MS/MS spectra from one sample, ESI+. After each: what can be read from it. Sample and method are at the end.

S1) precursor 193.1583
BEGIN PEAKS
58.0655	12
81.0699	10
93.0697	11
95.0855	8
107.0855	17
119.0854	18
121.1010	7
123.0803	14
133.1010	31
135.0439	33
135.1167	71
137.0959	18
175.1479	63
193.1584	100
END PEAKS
Composition C13H21O+; not identified further. RT = 5.2 min.
Possible structures (probability): Ionone, CC(=O)C=CC1C(C)=CCCC1(C)C as [M+H]+ 15% | 4-(6,6-dimethyl-2-bicyclo[3.1.1]hept-2-enyl)butan-2-one, CC(=O)CCC1=CCC2CC1C2(C)C as [M+H]+ 3% | C=C1CCC(O)C(C)(C)C1CCC(C)=O as [M+H-H2O]+ 3% | none of these 79%
Peak formulas, by exact mass: 193.1584 = C13H21O+ precursor | 175.1479 = C13H19+ loss of H2O | 137.0959 = C9H13O+ loss of C4H8 | 135.1167 = C10H15+ loss of C3H6O | 133.1010 = C10H13+ loss of C3H8O | 123.0803 = C8H11O+ loss of C5H10 | 121.1010 = C9H13+ loss of C4H8O | 119.0854 = C9H11+ loss of C4H10O | 107.0855 = C8H11+ loss of C5H10O | 95.0855 = C7H11+ loss of C6H10O | 93.0697 = C7H9+ loss of C6H12O | 81.0699 = C6H9+ loss of C7H12O

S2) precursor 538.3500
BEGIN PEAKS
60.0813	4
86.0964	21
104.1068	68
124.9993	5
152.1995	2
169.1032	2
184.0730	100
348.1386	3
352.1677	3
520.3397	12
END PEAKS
[M+H]+ of LPC 18:1;O, C26H52NO8P. RT = 5.1 min.
Peak formulas, by exact mass: 520.3397 = C26H51NO7P+ loss of H2O | 184.0730 = C5H15NO4P+ | 124.9993 = C2H6O4P+ | 104.1068 = C5H14NO+ | 86.0964 = C5H12N+ | 60.0813 = C3H10N+

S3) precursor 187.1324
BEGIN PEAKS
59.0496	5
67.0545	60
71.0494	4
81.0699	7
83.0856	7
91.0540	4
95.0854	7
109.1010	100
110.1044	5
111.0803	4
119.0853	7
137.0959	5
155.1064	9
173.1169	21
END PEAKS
Likely formula C10H18O3 ([M+H]+, ion C10H19O3+). RT = 5.1 min.
Possible structures for C10H18O3 [M+H]+ (probability): Methyl 9-oxononanoate, COC(=O)CCCCCCCC=O 18% | none of these 82%
Peak formulas, by exact mass: 173.1169 = C9H17O3+ loss of CH2 | 155.1064 = C9H15O2+ loss of CH4O | 137.0959 = C9H13O+ loss of CH6O2 | 119.0853 = C9H11+ loss of CH8O3 | 111.0803 = C7H11O+ loss of C3H8O2 | 109.1010 = C8H13+ loss of C2H6O3 | 95.0854 = C7H11+ loss of C3H8O3 | 83.0856 = C6H11+ loss of C4H8O3 | 81.0699 = C6H9+ loss of C4H10O3 | 67.0545 = C5H7+ loss of C5H12O3 | 59.0496 = C3H7O+ loss of C7H12O2

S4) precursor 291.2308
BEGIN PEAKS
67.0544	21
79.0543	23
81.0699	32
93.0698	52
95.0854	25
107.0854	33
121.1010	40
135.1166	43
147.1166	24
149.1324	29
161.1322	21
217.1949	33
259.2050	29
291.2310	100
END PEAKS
Composition C19H31O2+; not identified further. Class: Fatty Acyls. RT = 5.1 min.
Peak formulas, by exact mass: 291.2310 = C19H31O2+ precursor | 259.2050 = C18H27O+ loss of CH4O | 217.1949 = C16H25+ loss of C3H6O2 | 161.1322 = C12H17+ loss of C7H14O2 | 149.1324 = C11H17+ loss of C8H14O2 | 147.1166 = C11H15+ loss of C8H16O2 | 135.1166 = C10H15+ loss of C9H16O2 | 121.1010 = C9H13+ loss of C10H18O2 | 107.0854 = C8H11+ loss of C11H20O2 | 95.0854 = C7H11+ loss of C12H20O2 | 93.0698 = C7H9+ loss of C12H22O2 | 81.0699 = C6H9+ | 79.0543 = C6H7+ | 67.0544 = C5H7+

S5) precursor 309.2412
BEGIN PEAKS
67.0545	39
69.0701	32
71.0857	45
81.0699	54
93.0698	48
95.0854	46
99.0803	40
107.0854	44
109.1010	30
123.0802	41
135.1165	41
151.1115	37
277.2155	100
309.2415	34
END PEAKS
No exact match. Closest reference: FA 18:3;O ([M+H]+ 295.2268), shifted by +14.0157 (+CH2). That gives C19H32O3 ([M+H]+). Probably one more CH2 (methylated form or homolog); the site is not known. The formula is firmer than the structure. RT = 5.1 min.
Peak formulas, by exact mass: 309.2415 = C19H33O3+ precursor | 277.2155 = C18H29O2+ loss of CH4O | 151.1115 = C10H15O+ loss of C9H18O2 | 135.1165 = C10H15+ loss of C9H18O3 | 123.0802 = C8H11O+ loss of C11H22O2 | 109.1010 = C8H13+ | 107.0854 = C8H11+ | 99.0803 = C6H11O+ | 95.0854 = C7H11+ | 93.0698 = C7H9+ | 81.0699 = C6H9+ | 71.0857 = C5H11+ | 69.0701 = C5H9+ | 67.0545 = C5H7+

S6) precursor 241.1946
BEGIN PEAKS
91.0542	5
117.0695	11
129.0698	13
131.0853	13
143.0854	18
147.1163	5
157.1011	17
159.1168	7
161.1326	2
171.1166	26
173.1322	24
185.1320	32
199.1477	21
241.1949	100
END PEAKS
Composition C18H25+; not identified further. RT = 5.1 min.
Peak formulas, by exact mass: 241.1949 = C18H25+ precursor | 199.1477 = C15H19+ loss of C3H6 | 185.1320 = C14H17+ loss of C4H8 | 173.1322 = C13H17+ loss of C5H8 | 171.1166 = C13H15+ loss of C5H10 | 161.1326 = C12H17+ loss of C6H8 | 159.1168 = C12H15+ loss of C6H10 | 157.1011 = C12H13+ loss of C6H12 | 147.1163 = C11H15+ loss of C7H10 | 143.0854 = C11H11+ loss of C7H14 | 131.0853 = C10H11+ loss of C8H14 | 129.0698 = C10H9+ loss of C8H16 | 117.0695 = C9H9+ loss of C9H16 | 91.0542 = C7H7+ loss of C11H18

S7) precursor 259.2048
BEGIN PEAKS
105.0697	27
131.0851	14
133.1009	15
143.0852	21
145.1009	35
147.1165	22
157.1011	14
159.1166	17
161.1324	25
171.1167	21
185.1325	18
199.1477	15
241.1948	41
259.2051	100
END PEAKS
Composition C18H27O+; not identified further. May be an in-source fragment of S4. RT = 5.1 min.
Peak formulas, by exact mass: 259.2051 = C18H27O+ precursor | 241.1948 = C18H25+ loss of H2O | 199.1477 = C15H19+ loss of C3H8O | 185.1325 = C14H17+ loss of C4H10O | 171.1167 = C13H15+ loss of C5H12O | 161.1324 = C12H17+ loss of C6H10O | 159.1166 = C12H15+ loss of C6H12O | 157.1011 = C12H13+ loss of C6H14O | 147.1165 = C11H15+ loss of C7H12O | 145.1009 = C11H13+ loss of C7H14O | 143.0852 = C11H11+ loss of C7H16O | 133.1009 = C10H13+ loss of C8H14O | 131.0851 = C10H11+ loss of C8H16O | 105.0697 = C8H9+ loss of C10H18O

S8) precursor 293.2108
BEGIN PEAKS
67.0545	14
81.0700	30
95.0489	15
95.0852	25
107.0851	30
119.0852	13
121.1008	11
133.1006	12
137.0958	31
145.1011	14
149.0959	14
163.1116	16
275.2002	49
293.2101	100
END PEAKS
Composition C18H29O3+; not identified further. Class: Fatty Acyls. RT = 5.2 min.
Peak formulas, by exact mass: 293.2101 = C18H29O3+ precursor | 275.2002 = C18H27O2+ loss of H2O | 163.1116 = C11H15O+ loss of C7H14O2 | 149.0959 = C10H13O+ loss of C8H16O2 | 145.1011 = C11H13+ loss of C7H16O3 | 137.0958 = C9H13O+ loss of C9H16O2 | 133.1006 = C10H13+ loss of C8H16O3 | 121.1008 = C9H13+ loss of C9H16O3 | 119.0852 = C9H11+ loss of C9H18O3 | 107.0851 = C8H11+ loss of C10H18O3 | 95.0852 = C7H11+ loss of C11H18O3 | 95.0489 = C6H7O+ loss of C12H22O2 | 81.0700 = C6H9+ | 67.0545 = C5H7+

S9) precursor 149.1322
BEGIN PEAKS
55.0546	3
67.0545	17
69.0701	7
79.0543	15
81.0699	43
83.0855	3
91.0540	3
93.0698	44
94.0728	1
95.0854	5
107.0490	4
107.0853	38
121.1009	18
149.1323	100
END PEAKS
Composition C11H17+; not identified further. RT = 5.1 min.
Peak formulas, by exact mass: 149.1323 = C11H17+ precursor | 121.1009 = C9H13+ loss of C2H4 | 107.0853 = C8H11+ loss of C3H6 | 95.0854 = C7H11+ loss of C4H6 | 93.0698 = C7H9+ loss of C4H8 | 91.0540 = C7H7+ loss of C4H10 | 83.0855 = C6H11+ loss of C5H6 | 81.0699 = C6H9+ loss of C5H8 | 79.0543 = C6H7+ loss of C5H10 | 69.0701 = C5H9+ loss of C6H8 | 67.0545 = C5H7+ loss of C6H10 | 55.0546 = C4H7+ loss of C7H10

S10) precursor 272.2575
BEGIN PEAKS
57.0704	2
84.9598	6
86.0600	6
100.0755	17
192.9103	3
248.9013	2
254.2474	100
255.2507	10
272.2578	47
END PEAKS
Likely formula C16H33NO2 ([M+H]+, ion C16H34NO2+). RT = 5.2 min.
Possible structures for C16H33NO2 [M+H]+ (probability): CCCCCCCCCCCCN1CCOC(O)C1 (in silico) 11% | none of these 89%
Peak formulas, by exact mass: 272.2578 = C16H34NO2+ precursor | 254.2474 = C16H32NO+ loss of H2O | 100.0755 = C5H10NO+ loss of C11H24O | 86.0600 = C4H8NO+ loss of C12H26O

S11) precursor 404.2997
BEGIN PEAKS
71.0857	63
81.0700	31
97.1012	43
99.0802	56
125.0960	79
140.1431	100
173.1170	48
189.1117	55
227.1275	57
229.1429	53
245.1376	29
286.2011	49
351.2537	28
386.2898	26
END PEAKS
Best ion formula, uncertain: C21H42NO6+. RT = 5.2 min.
Peak formulas, by exact mass: 386.2898 = C21H40NO5+ loss of H2O | 351.2537 = C21H35O4+ loss of 2 H2O + NH3 | 286.2011 = C15H28NO4+ loss of C6H14O2 | 245.1376 = C12H21O5+ loss of C9H21NO | 229.1429 = C12H21O4+ loss of C9H21NO2 | 189.1117 = C9H17O4+ | 173.1170 = C9H17O3+ | 140.1431 = C9H18N+ | 125.0960 = C8H13O+ | 99.0802 = C6H11O+ | 97.1012 = C7H13+ | 81.0700 = C6H9+ | 71.0857 = C5H11+

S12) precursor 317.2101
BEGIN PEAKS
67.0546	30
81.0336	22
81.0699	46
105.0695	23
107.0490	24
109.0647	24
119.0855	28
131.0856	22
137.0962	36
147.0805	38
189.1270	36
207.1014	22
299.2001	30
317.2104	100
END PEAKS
Composition C20H29O3+; not identified further. RT = 5.2 min.
Peak formulas, by exact mass: 317.2104 = C20H29O3+ precursor | 299.2001 = C20H27O2+ loss of H2O | 207.1014 = C12H15O3+ loss of C8H14 | 189.1270 = C13H17O+ loss of C7H12O2 | 147.0805 = C10H11O+ loss of C10H18O2 | 137.0962 = C9H13O+ loss of C11H16O2 | 131.0856 = C10H11+ loss of C10H18O3 | 119.0855 = C9H11+ loss of C11H18O3 | 109.0647 = C7H9O+ | 107.0490 = C7H7O+ | 105.0695 = C8H9+ | 81.0699 = C6H9+ | 81.0336 = C5H5O+ | 67.0546 = C5H7+

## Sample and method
Sample origin: Mus musculus
Mass spectrometer: Q Exactive
Preparation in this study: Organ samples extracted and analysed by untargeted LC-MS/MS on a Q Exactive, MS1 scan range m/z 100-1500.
Run details: sex: female
Project: ABX 3D Mouse Plates 22-28
